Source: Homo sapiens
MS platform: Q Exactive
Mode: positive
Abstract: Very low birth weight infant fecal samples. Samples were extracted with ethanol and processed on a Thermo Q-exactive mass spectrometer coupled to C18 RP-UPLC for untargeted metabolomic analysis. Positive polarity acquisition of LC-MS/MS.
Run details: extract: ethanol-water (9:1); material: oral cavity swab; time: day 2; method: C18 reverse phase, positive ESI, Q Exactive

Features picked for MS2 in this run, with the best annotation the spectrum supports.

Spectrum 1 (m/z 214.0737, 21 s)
214.071 (rel. int. 100) (C9H12NO5+ precursor)
196.133 (rel. int. 11)
184.061 (rel. int. 25) (C8H10NO4+ (loss of CH2O))
171.077 (rel. int. 11)
170.045 (rel. int. 20) (C7H8NO4+ (loss of C2H4O))
156.102 (rel. int. 13)
152.071 (rel. int. 23) (C8H10NO2+ (loss of CH2O3))
131.974 (rel. int. 14)
126.055 (rel. int. 11) (C6H8NO2+ (loss of C3H4O3))
116.071 (rel. int. 15) (C5H10NO2+ (loss of C4H2O3))
113.964 (rel. int. 26)
112.087 (rel. int. 25)
87.044 (rel. int. 13) (C4H7O2+ (loss of C5H5NO3))
70.065 (rel. int. 80) (C4H8N+ (loss of C5H4O5))
Interpretation: Ion formula C9H12NO5+; adduct and structure open. (p = 0.92)

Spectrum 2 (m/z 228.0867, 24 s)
228.087 (rel. int. 51) (C10H14NO5+ precursor)
184.060 (rel. int. 84) (C8H10NO4+ (loss of C2H4O))
177.055 (rel. int. 34)
170.081 (rel. int. 9) (C8H12NO3+ (loss of C2H2O2))
168.074 (rel. int. 13)
167.070 (rel. int. 100) (C9H11O3+ (loss of CH3NO2))
166.050 (rel. int. 16) (C8H8NO3+ (loss of C2H6O2))
149.060 (rel. int. 16) (C9H9O2+ (loss of CH5NO3))
142.086 (rel. int. 88) (C7H12NO2+ (loss of C3H2O3))
124.076 (rel. int. 11) (C7H10NO+ (loss of C3H4O4))
121.065 (rel. int. 10) (C8H9O+ (loss of C2H5NO4))
114.066 (rel. int. 14)
70.065 (rel. int. 43) (C4H8N+ (loss of C6H6O5))
60.081 (rel. int. 21) (C3H10N+ (loss of C7H4O5))
Interpretation: Ion C10H14NO5+, likely [M+H]+ of C10H13NO5; structure open. (p = 0.82)

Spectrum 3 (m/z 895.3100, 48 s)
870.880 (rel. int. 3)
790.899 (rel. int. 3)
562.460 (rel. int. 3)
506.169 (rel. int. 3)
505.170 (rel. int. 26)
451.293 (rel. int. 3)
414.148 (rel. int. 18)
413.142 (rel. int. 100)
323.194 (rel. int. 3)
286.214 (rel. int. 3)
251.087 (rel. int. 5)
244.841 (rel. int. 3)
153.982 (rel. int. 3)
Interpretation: Not annotated.

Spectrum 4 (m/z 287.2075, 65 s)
287.208 (rel. int. 100) (C13H27N4O3+ precursor)
270.180 (rel. int. 10) (C13H24N3O3+ (loss of NH3))
268.160 (rel. int. 11)
253.107 (rel. int. 9)
228.160 (rel. int. 19) (C12H22NO3+ (loss of CH5N3))
184.170 (rel. int. 25) (C11H22NO+ (loss of C2H5N3O2))
182.154 (rel. int. 52) (C11H20NO+ (loss of C2H7N3O2))
158.092 (rel. int. 12) (C6H12N3O2+ (loss of C7H15NO))
130.097 (rel. int. 24) (C5H12N3O+ (loss of C8H15NO2))
114.103 (rel. int. 15) (C5H12N3+ (loss of C8H15NO3))
112.087 (rel. int. 16) (C5H10N3+ (loss of C8H17NO3))
104.107 (rel. int. 12) (C5H14NO+ (loss of C8H13N3O2))
70.065 (rel. int. 31) (C4H8N+)
60.056 (rel. int. 28)
Interpretation: Ion C13H27N4O3+, likely [M+H]+ of C13H26N4O3; structure open. Class: Carboxylic acids and derivatives. (p = 0.93)

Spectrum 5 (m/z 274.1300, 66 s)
257.101 (rel. int. 25) (C12H17O6+ (loss of NH3))
239.092 (rel. int. 100) (C12H15O5+ (loss of H2O + NH3))
228.160 (rel. int. 18)
221.081 (rel. int. 99) (C12H13O4+ (loss of 2 H2O + NH3))
215.089 (rel. int. 21)
203.071 (rel. int. 24) (C12H11O3+ (loss of H9NO3))
193.086 (rel. int. 50) (C11H13O3+ (loss of CH7NO3))
179.071 (rel. int. 30) (C10H11O3+ (loss of C2H9NO3))
175.076 (rel. int. 18) (C11H11O2+ (loss of CH9NO4))
151.075 (rel. int. 17) (C9H11O2+ (loss of C3H9NO4))
111.044 (rel. int. 52) (C6H7O2+ (loss of C6H13NO4))
99.044 (rel. int. 17) (C5H7O2+ (loss of C7H13NO4))
97.065 (rel. int. 15) (C6H9O+ (loss of C6H11NO5))
95.049 (rel. int. 17) (C6H7O+ (loss of C6H13NO5))
Interpretation: Ion C12H20NO6+, likely [M+NH4]+ of C12H16O6; structure open. (p = 0.99)

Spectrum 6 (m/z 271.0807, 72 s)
229.039 (rel. int. 31)
211.060 (rel. int. 55) (C10H11O5+ (loss of C2H4O2))
207.029 (rel. int. 41) (C10H7O5+ (loss of C2H8O2))
197.045 (rel. int. 100) (C9H9O5+ (loss of C3H6O2))
183.029 (rel. int. 30) (C8H7O5+ (loss of C4H8O2))
181.050 (rel. int. 28) (C9H9O4+ (loss of C3H6O3))
179.034 (rel. int. 57) (C9H7O4+ (loss of C3H8O3))
167.071 (rel. int. 55) (C9H11O3+ (loss of C3H4O4))
165.018 (rel. int. 32) (C8H5O4+ (loss of C4H10O3))
153.055 (rel. int. 37) (C8H9O3+ (loss of C4H6O4))
151.039 (rel. int. 40) (C8H7O3+ (loss of C4H8O4))
137.024 (rel. int. 28) (C7H5O3+ (loss of C5H10O4))
125.060 (rel. int. 32) (C7H9O2+ (loss of C5H6O5))
87.044 (rel. int. 78) (C4H7O2+ (loss of C8H8O5))
Interpretation: Best formula C12H14O7 as [M+H]+; not identified further.

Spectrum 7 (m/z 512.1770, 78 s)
283.151 (rel. int. 23)
268.081 (rel. int. 34) (C12H14NO6+)
267.119 (rel. int. 16)
253.104 (rel. int. 18)
250.072 (rel. int. 5) (C12H12NO5+)
228.095 (rel. int. 9)
227.092 (rel. int. 67) (C11H15O5+)
209.081 (rel. int. 53) (C11H13O4+)
181.085 (rel. int. 5) (C10H13O3+)
177.055 (rel. int. 74) (C10H9O3+)
167.070 (rel. int. 100) (C9H11O3+)
149.059 (rel. int. 13) (C9H9O2+)
124.039 (rel. int. 26) (C6H6NO2+)
106.029 (rel. int. 15) (C6H4NO+)
Interpretation: Ion C23H30NO12+, likely [M+H]+ of C23H29NO12; structure open. (p = 0.96)

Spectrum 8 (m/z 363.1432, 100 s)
345.133 (rel. int. 2)
313.107 (rel. int. 4)
305.156 (rel. int. 13)
191.070 (rel. int. 4) (C11H11O3+ (loss of C8H12O4))
168.074 (rel. int. 10)
167.070 (rel. int. 100) (C9H11O3+ (loss of C10H12O4))
151.039 (rel. int. 4)
123.044 (rel. int. 3)
120.057 (rel. int. 5)
95.049 (rel. int. 3)
Interpretation: Ion C19H23O7+, likely [M+H]+ of C19H22O7; structure open. (p = 0.94)

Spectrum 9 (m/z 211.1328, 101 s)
175.112 (rel. int. 6)
169.122 (rel. int. 24) (C10H17O2+ (loss of C2H2O))
153.091 (rel. int. 10) (C9H13O2+ (loss of C3H6O))
151.112 (rel. int. 11) (C10H15O+ (loss of C2H4O2))
135.080 (rel. int. 35)
133.101 (rel. int. 11)
109.065 (rel. int. 24) (C7H9O+ (loss of C5H10O2))
107.085 (rel. int. 5) (C8H11+ (loss of C4H8O3))
100.047 (rel. int. 6)
99.044 (rel. int. 100) (C5H7O2+ (loss of C7H12O))
95.085 (rel. int. 5) (C7H11+ (loss of C5H8O3))
95.049 (rel. int. 27) (C6H7O+ (loss of C6H12O2))
93.070 (rel. int. 10) (C7H9+ (loss of C5H10O3))
71.049 (rel. int. 13) (C4H7O+ (loss of C8H12O2))
Interpretation: Level 3: related to the [M+H-H2O]+ ion of 4-[(1S,2R,4S)-1,2,4-trihydroxy-2,6,6-trimethylcyclohexyl]but-3-en-2-one, CC(=O)C=CC1(O)C(C)(C)CC(O)CC1(C)O, with -CH2 (-14.0157 Da). Ion formula C12H19O3+. Treat the relationship as a lead only.

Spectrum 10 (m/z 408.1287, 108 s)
408.129 (rel. int. 5) (C19H22NO9+ precursor)
349.184 (rel. int. 18)
268.081 (rel. int. 24) (C12H14NO6+ (loss of C7H8O3))
250.071 (rel. int. 38) (C12H12NO5+ (loss of C7H10O4))
167.070 (rel. int. 6)
127.039 (rel. int. 13) (C6H7O3+)
125.043 (rel. int. 6)
124.039 (rel. int. 100) (C6H6NO2+)
109.028 (rel. int. 22) (C6H5O2+)
106.029 (rel. int. 73) (C6H4NO+)
97.028 (rel. int. 7) (C5H5O2+)
85.028 (rel. int. 11) (C4H5O2+)
81.034 (rel. int. 16) (C5H5O+)
69.034 (rel. int. 9)
Interpretation: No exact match. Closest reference: Poliothrysoside, O=C(OCC1OC(Oc2ccc(O)cc2CO)C(O)C(O)C1O)c1ccccc1 ([M+H]+ 407.1337), shifted by +0.9952 (+N -CH). Likely C19H21NO9, observed as [M+H]+. The formula is firmer than the structure.

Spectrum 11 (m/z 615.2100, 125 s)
353.194 (rel. int. 3)
325.092 (rel. int. 4)
211.096 (rel. int. 5) (C11H15O4+)
199.060 (rel. int. 5) (C9H11O5+)
193.086 (rel. int. 3)
182.053 (rel. int. 9)
181.050 (rel. int. 100) (C9H9O4+)
167.070 (rel. int. 2)
155.070 (rel. int. 4) (C8H11O3+)
151.039 (rel. int. 10) (C8H7O3+)
140.047 (rel. int. 3)
137.060 (rel. int. 7) (C8H9O2+)
81.034 (rel. int. 3)
Interpretation: Ion formula C31H35O13+; adduct and structure open. Class: Tannins. (p = 0.95)

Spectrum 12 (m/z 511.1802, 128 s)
268.160 (rel. int. 8)
267.156 (rel. int. 57)
220.105 (rel. int. 10)
219.102 (rel. int. 47) (C13H15O3+)
199.060 (rel. int. 4) (C9H11O5+)
189.091 (rel. int. 8) (C12H13O2+)
182.053 (rel. int. 9)
181.050 (rel. int. 100) (C9H9O4+)
163.075 (rel. int. 6) (C10H11O2+)
149.060 (rel. int. 4)
137.060 (rel. int. 6) (C8H9O2+)
123.044 (rel. int. 5) (C7H7O2+)
107.049 (rel. int. 5) (C7H7O+)
85.029 (rel. int. 4) (C4H5O2+)
Interpretation: Ion formula C24H31O12+; adduct and structure open. Class: Tannins. (p = 0.96)

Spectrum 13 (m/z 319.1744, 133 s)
301.164 (rel. int. 48) (C15H25O6+ (loss of H2O))
283.154 (rel. int. 32) (C15H23O5+ (loss of 2 H2O))
245.138 (rel. int. 100) (C12H21O5+ (loss of C3H6O2))
227.128 (rel. int. 33) (C12H19O4+ (loss of C3H8O3))
167.034 (rel. int. 38) (C8H7O4+ (loss of C7H20O3))
163.112 (rel. int. 44) (C11H15O+ (loss of C4H12O6))
139.112 (rel. int. 41) (C9H15O+ (loss of C6H12O6))
135.117 (rel. int. 22) (C10H15+ (loss of C5H12O7))
121.101 (rel. int. 65)
108.052 (rel. int. 54)
107.049 (rel. int. 100) (C7H7O+)
101.060 (rel. int. 31) (C5H9O2+)
99.044 (rel. int. 97) (C5H7O2+)
71.049 (rel. int. 21) (C4H7O+)
Interpretation: Ion C15H27O7+, likely [M+H]+ of C15H26O7; structure open. (p = 0.87)

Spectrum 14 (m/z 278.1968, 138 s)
243.158 (rel. int. 29) (C13H23O4+ (loss of H2O + NH3))
183.138 (rel. int. 100) (C11H19O2+ (loss of C2H9NO3))
165.127 (rel. int. 28) (C11H17O+ (loss of C2H11NO4))
147.117 (rel. int. 17) (C11H15+ (loss of C2H13NO5))
125.096 (rel. int. 17)
109.065 (rel. int. 19) (C7H9O+ (loss of C6H19NO4))
107.085 (rel. int. 25) (C8H11+ (loss of C5H17NO5))
99.080 (rel. int. 29) (C6H11O+ (loss of C7H17NO4))
97.065 (rel. int. 20) (C6H9O+ (loss of C7H19NO4))
95.085 (rel. int. 28) (C7H11+ (loss of C6H17NO5))
93.070 (rel. int. 33) (C7H9+ (loss of C6H19NO5))
81.070 (rel. int. 18) (C6H9+ (loss of C7H19NO5))
73.065 (rel. int. 32) (C4H9O+)
71.049 (rel. int. 42) (C4H7O+)
Interpretation: Ion C13H28NO5+, likely [M+NH4]+ of C13H24O5; structure open. (p = 0.96)

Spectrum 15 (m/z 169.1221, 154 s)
151.075 (rel. int. 16)
141.055 (rel. int. 21)
133.101 (rel. int. 14)
123.117 (rel. int. 42) (C9H15+ (loss of CH2O2))
123.080 (rel. int. 79)
105.070 (rel. int. 23) (C8H9+ (loss of C2H8O2))
95.086 (rel. int. 68) (C7H11+ (loss of C3H6O2))
93.070 (rel. int. 22) (C7H9+ (loss of C3H8O2))
83.086 (rel. int. 26) (C6H11+ (loss of C4H6O2))
81.070 (rel. int. 100) (C6H9+ (loss of C4H8O2))
79.054 (rel. int. 19) (C6H7+ (loss of C4H10O2))
71.049 (rel. int. 15) (C4H7O+ (loss of C6H10O))
67.055 (rel. int. 28) (C5H7+ (loss of C5H10O2))
55.055 (rel. int. 16) (C4H7+ (loss of C6H10O2))
Interpretation: Ion formula C10H17O2+; adduct and structure open. (p = 1.00)

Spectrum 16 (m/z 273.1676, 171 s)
273.170 (rel. int. 28) (C14H25O5+ precursor)
217.144 (rel. int. 29) (C11H21O4+ (loss of C3H4O))
189.112 (rel. int. 47) (C9H17O4+ (loss of C5H8O))
153.091 (rel. int. 21) (C9H13O2+ (loss of C5H12O3))
141.091 (rel. int. 17) (C8H13O2+ (loss of C6H12O3))
135.080 (rel. int. 24)
125.096 (rel. int. 100)
107.086 (rel. int. 37) (C8H11+ (loss of C6H14O5))
97.101 (rel. int. 70) (C7H13+ (loss of C7H12O5))
95.086 (rel. int. 18) (C7H11+ (loss of C7H14O5))
83.086 (rel. int. 25) (C6H11+ (loss of C8H14O5))
81.070 (rel. int. 21) (C6H9+ (loss of C8H16O5))
67.055 (rel. int. 18) (C5H7+)
55.055 (rel. int. 18) (C4H7+)
Interpretation: Ion C14H25O5+, likely [M+H]+ of C14H24O5; structure open. (p = 0.82)

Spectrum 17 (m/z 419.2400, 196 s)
419.240 (rel. int. 100) (C22H36NaO6+ precursor)
139.112 (rel. int. 13) (C9H15O+)
125.096 (rel. int. 31)
123.080 (rel. int. 12)
121.101 (rel. int. 16)
109.101 (rel. int. 21) (C8H13+)
107.085 (rel. int. 19) (C8H11+)
99.080 (rel. int. 12) (C6H11O+)
97.101 (rel. int. 16) (C7H13+)
95.086 (rel. int. 22) (C7H11+)
93.070 (rel. int. 21) (C7H9+)
83.086 (rel. int. 12) (C6H11+)
81.070 (rel. int. 21) (C6H9+)
67.055 (rel. int. 13) (C5H7+)
Interpretation: Ion formula C22H36NaO6+; adduct and structure open. This ion alone may not settle the call. (p = 0.91)

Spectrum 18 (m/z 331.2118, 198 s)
279.195 (rel. int. 61)
189.112 (rel. int. 100) (C9H17O4+ (loss of C8H14O2))
177.164 (rel. int. 20) (C13H21+ (loss of C4H10O6))
171.102 (rel. int. 23) (C9H15O3+ (loss of C8H16O3))
165.055 (rel. int. 24) (C9H9O3+ (loss of C8H22O3))
153.091 (rel. int. 13) (C9H13O2+ (loss of C8H18O4))
149.060 (rel. int. 28) (C9H9O2+ (loss of C8H22O4))
143.107 (rel. int. 13) (C8H15O2+ (loss of C9H16O4))
125.096 (rel. int. 79)
107.086 (rel. int. 18) (C8H11+)
97.101 (rel. int. 51) (C7H13+)
95.086 (rel. int. 12) (C7H11+)
83.086 (rel. int. 17) (C6H11+)
81.070 (rel. int. 12) (C6H9+)
Interpretation: Ion C17H31O6+, likely [M+H]+ of C17H30O6; structure open. (p = 0.93).
Structure candidates for C17H30O6 [M+H]+, most likely first: O=C(O)CCCCCCCOC(=O)CCCCCCCC(=O)O (in silico) (0.10); none of these (0.90)

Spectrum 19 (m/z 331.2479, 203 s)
295.226 (rel. int. 71) (C18H31O3+ (loss of 2 H2O))
277.216 (rel. int. 61) (C18H29O2+ (loss of 3 H2O))
185.117 (rel. int. 34) (C10H17O3+ (loss of C8H18O2))
139.112 (rel. int. 43) (C9H15O+ (loss of C9H20O4))
125.096 (rel. int. 34)
121.101 (rel. int. 66)
113.096 (rel. int. 100) (C7H13O+)
109.101 (rel. int. 34) (C8H13+)
95.085 (rel. int. 91) (C7H11+)
93.070 (rel. int. 41) (C7H9+)
85.101 (rel. int. 69) (C6H13+)
81.070 (rel. int. 55) (C6H9+)
69.070 (rel. int. 34) (C5H9+)
67.055 (rel. int. 35) (C5H7+)
Interpretation: Ion C18H35O5+, likely [M+H]+ of C18H34O5; structure open. (p = 0.95)

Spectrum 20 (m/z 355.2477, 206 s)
355.247 (rel. int. 100) (C20H35O5+ precursor)
155.107 (rel. int. 65) (C9H15O2+)
151.112 (rel. int. 57) (C10H15O+)
149.096 (rel. int. 55) (C10H13O+)
125.096 (rel. int. 79)
121.101 (rel. int. 72)
111.080 (rel. int. 66) (C7H11O+)
109.101 (rel. int. 87) (C8H13+)
107.086 (rel. int. 82) (C8H11+)
99.080 (rel. int. 59) (C6H11O+)
95.086 (rel. int. 90) (C7H11+)
93.070 (rel. int. 98) (C7H9+)
81.070 (rel. int. 86) (C6H9+)
67.055 (rel. int. 58) (C5H7+)
Interpretation: Ion formula probably C20H35O5+. (p = 0.72)

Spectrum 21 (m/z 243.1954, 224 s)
189.164 (rel. int. 27) (C14H21+ (loss of 3 H2O))
123.117 (rel. int. 27) (C9H15+ (loss of C5H12O3))
123.081 (rel. int. 51)
109.101 (rel. int. 48) (C8H13+ (loss of C6H14O3))
107.086 (rel. int. 21) (C8H11+ (loss of C6H16O3))
99.081 (rel. int. 100) (C6H11O+ (loss of C8H16O2))
97.101 (rel. int. 29) (C7H13+ (loss of C7H14O3))
95.086 (rel. int. 65) (C7H11+ (loss of C7H16O3))
83.086 (rel. int. 30) (C6H11+ (loss of C8H16O3))
81.070 (rel. int. 64) (C6H9+ (loss of C8H18O3))
71.086 (rel. int. 85) (C5H11+ (loss of C9H16O3))
69.070 (rel. int. 23) (C5H9+ (loss of C9H18O3))
67.055 (rel. int. 23) (C5H7+ (loss of C9H20O3))
59.050 (rel. int. 38)
Interpretation: Level 3: related to the [M+H]+ ion of 16-hydroxypalmitic acid, O=C(O)CCCCCCCCCCCCCCCO, with -C2H6 (-30.0470 Da). So [M+H]+ of C14H26O3. The link is tentative.

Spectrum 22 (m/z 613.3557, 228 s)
387.238 (rel. int. 18) (C20H35O7+)
369.227 (rel. int. 28) (C20H33O6+)
227.128 (rel. int. 100) (C12H19O4+)
189.112 (rel. int. 37) (C9H17O4+)
163.112 (rel. int. 46) (C11H15O+)
135.117 (rel. int. 26) (C10H15+)
125.096 (rel. int. 63)
109.101 (rel. int. 18) (C8H13+)
107.086 (rel. int. 27) (C8H11+)
97.101 (rel. int. 39) (C7H13+)
95.086 (rel. int. 28) (C7H11+)
93.070 (rel. int. 21) (C7H9+)
83.086 (rel. int. 18) (C6H11+)
81.070 (rel. int. 24) (C6H9+)
Interpretation: Ion C32H53O11+, likely [M+H]+ of C32H52O11; structure open. (p = 0.92)

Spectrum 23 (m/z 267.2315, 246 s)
249.185 (rel. int. 62)
221.190 (rel. int. 48) (C15H25O+ (loss of C2H6O))
133.101 (rel. int. 50)
109.101 (rel. int. 60) (C8H13+ (loss of C9H18O2))
99.080 (rel. int. 67) (C6H11O+ (loss of C11H20O))
98.984 (rel. int. 49)
95.086 (rel. int. 89) (C7H11+ (loss of C10H20O2))
95.049 (rel. int. 49) (C6H7O+ (loss of C11H24O))
83.086 (rel. int. 40) (C6H11+ (loss of C11H20O2))
81.070 (rel. int. 93) (C6H9+ (loss of C11H22O2))
71.086 (rel. int. 100) (C5H11+ (loss of C12H20O2))
69.070 (rel. int. 48) (C5H9+ (loss of C12H22O2))
67.055 (rel. int. 51) (C5H7+)
57.070 (rel. int. 40) (C4H9+)
Interpretation: Ion formula C17H31O2+; adduct and structure open. (p = 0.97)

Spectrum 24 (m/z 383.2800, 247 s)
365.270 (rel. int. 53) (C22H37O4+ (loss of H2O))
348.262 (rel. int. 29)
347.258 (rel. int. 100) (C22H35O3+ (loss of 2 H2O))
319.263 (rel. int. 41) (C21H35O2+ (loss of CH2O2 + H2O))
237.185 (rel. int. 32) (C15H25O2+ (loss of C7H14O3))
121.101 (rel. int. 22)
109.101 (rel. int. 43) (C8H13+)
107.086 (rel. int. 24) (C8H11+)
99.080 (rel. int. 46) (C6H11O+)
95.086 (rel. int. 43) (C7H11+)
93.070 (rel. int. 29) (C7H9+)
81.070 (rel. int. 34) (C6H9+)
71.086 (rel. int. 48) (C5H11+)
67.055 (rel. int. 23) (C5H7+)
Interpretation: Ion formula probably C22H39O5+. (p = 0.78)

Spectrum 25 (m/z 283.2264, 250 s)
265.216 (rel. int. 64) (C17H29O2+ (loss of H2O))
155.107 (rel. int. 88)
149.133 (rel. int. 31) (C11H17+ (loss of C6H14O3))
135.117 (rel. int. 36) (C10H15+ (loss of C7H16O3))
125.096 (rel. int. 50)
123.117 (rel. int. 31) (C9H15+ (loss of C8H16O3))
121.101 (rel. int. 39)
109.101 (rel. int. 67) (C8H13+ (loss of C9H18O3))
107.086 (rel. int. 42) (C8H11+ (loss of C9H20O3))
95.086 (rel. int. 100) (C7H11+ (loss of C10H20O3))
93.070 (rel. int. 43) (C7H9+ (loss of C10H22O3))
81.070 (rel. int. 100) (C6H9+)
69.070 (rel. int. 34) (C5H9+)
67.055 (rel. int. 60) (C5H7+)
Interpretation: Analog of FA 18:2;O; mass difference -14.0157, -CH2. Formula C17H30O3, [M+H]+. Probably one CH2 fewer (demethylated form or lower homolog); the site is not known. The formula is firmer than the structure.

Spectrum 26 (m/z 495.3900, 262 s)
241.216 (rel. int. 100) (C15H29O2+)
177.112 (rel. int. 13) (C8H17O4+)
133.086 (rel. int. 52)
109.101 (rel. int. 16) (C8H13+)
97.101 (rel. int. 11) (C7H13+)
95.086 (rel. int. 14) (C7H11+)
93.070 (rel. int. 9) (C7H9+)
89.060 (rel. int. 99) (C4H9O2+)
85.101 (rel. int. 34) (C6H13+)
83.086 (rel. int. 9) (C6H11+)
81.070 (rel. int. 11) (C6H9+)
71.086 (rel. int. 46) (C5H11+)
69.070 (rel. int. 10) (C5H9+)
57.070 (rel. int. 45) (C4H9+)
Interpretation: Ion formula C26H55O8+; adduct and structure open. This ion alone may not settle the call. (p = 0.91)

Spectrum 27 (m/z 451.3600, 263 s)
241.216 (rel. int. 100) (C15H29O2+)
177.112 (rel. int. 11)
133.086 (rel. int. 50)
111.117 (rel. int. 6) (C8H15+)
109.101 (rel. int. 10) (C8H13+)
97.101 (rel. int. 9) (C7H13+)
95.085 (rel. int. 9) (C7H11+)
89.060 (rel. int. 98)
85.101 (rel. int. 35) (C6H13+)
83.086 (rel. int. 7) (C6H11+)
81.070 (rel. int. 6) (C6H9+)
71.086 (rel. int. 53) (C5H11+)
69.070 (rel. int. 10) (C5H9+)
57.070 (rel. int. 55) (C4H9+)
Interpretation: Ion formula C24H51O7+; adduct and structure open. Class: Organooxygen compounds. (p = 0.93)

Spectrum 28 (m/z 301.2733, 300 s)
283.263 (rel. int. 35) (C18H35O2+ (loss of H2O))
237.221 (rel. int. 77) (C16H29O+ (loss of C2H8O2))
219.211 (rel. int. 100) (C16H27+ (loss of C2H10O3))
149.133 (rel. int. 42) (C11H17+ (loss of C7H20O3))
135.117 (rel. int. 73) (C10H15+ (loss of C8H22O3))
121.101 (rel. int. 63)
109.101 (rel. int. 39) (C8H13+ (loss of C10H24O3))
107.086 (rel. int. 34) (C8H11+ (loss of C10H26O3))
97.101 (rel. int. 56) (C7H13+)
95.086 (rel. int. 49) (C7H11+)
83.086 (rel. int. 74) (C6H11+)
81.070 (rel. int. 59) (C6H9+)
69.070 (rel. int. 57) (C5H9+)
57.070 (rel. int. 46) (C4H9+)
Interpretation: Ion C18H37O3+, likely [M+H]+ of C18H36O3; structure open. Class: Fatty Acyls. (p = 0.99).
Structure candidates for C18H36O3 [M+H]+, most likely first: ethyl 10-hydroxyhexadecanoate, CCCCCCC(O)CCCCCCCCC(=O)OCC (0.09); ethyl 9-hydroxyhexadecanoate, CCCCCCCC(O)CCCCCCCC(=O)OCC (0.05); none of these (0.86)

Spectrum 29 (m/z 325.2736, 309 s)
325.272 (rel. int. 95) (C20H37O3+ precursor)
307.190 (rel. int. 78)
233.226 (rel. int. 92)
135.117 (rel. int. 73) (C10H15+ (loss of C10H22O3))
121.101 (rel. int. 100)
109.101 (rel. int. 51) (C8H13+)
107.086 (rel. int. 48) (C8H11+)
95.086 (rel. int. 98) (C7H11+)
93.070 (rel. int. 55) (C7H9+)
83.086 (rel. int. 74) (C6H11+)
81.070 (rel. int. 81) (C6H9+)
71.086 (rel. int. 43) (C5H11+)
69.070 (rel. int. 53) (C5H9+)
57.070 (rel. int. 49) (C4H9+)
Interpretation: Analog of FA 18:1; mass difference +42.0106, +C2H2O. So [M+H]+ of C20H36O3. The formula is firmer than the structure.

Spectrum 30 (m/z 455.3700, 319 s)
455.376 (rel. int. 64) (C27H51O5+ precursor)
211.133 (rel. int. 39)
125.096 (rel. int. 59)
121.101 (rel. int. 58)
109.101 (rel. int. 61) (C8H13+)
107.086 (rel. int. 43) (C8H11+)
99.044 (rel. int. 40) (C5H7O2+)
97.101 (rel. int. 78) (C7H13+)
95.086 (rel. int. 100) (C7H11+)
83.086 (rel. int. 55) (C6H11+)
81.070 (rel. int. 74) (C6H9+)
71.086 (rel. int. 39) (C5H11+)
57.070 (rel. int. 59) (C4H9+)
55.055 (rel. int. 39) (C4H7+)
Interpretation: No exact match. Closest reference: MG 24:1 ([M+H]+ 441.3938), shifted by +13.9793 (+O -H2). Ion C27H51O5+, neutral C27H50O5. Treat the relationship as a lead only.
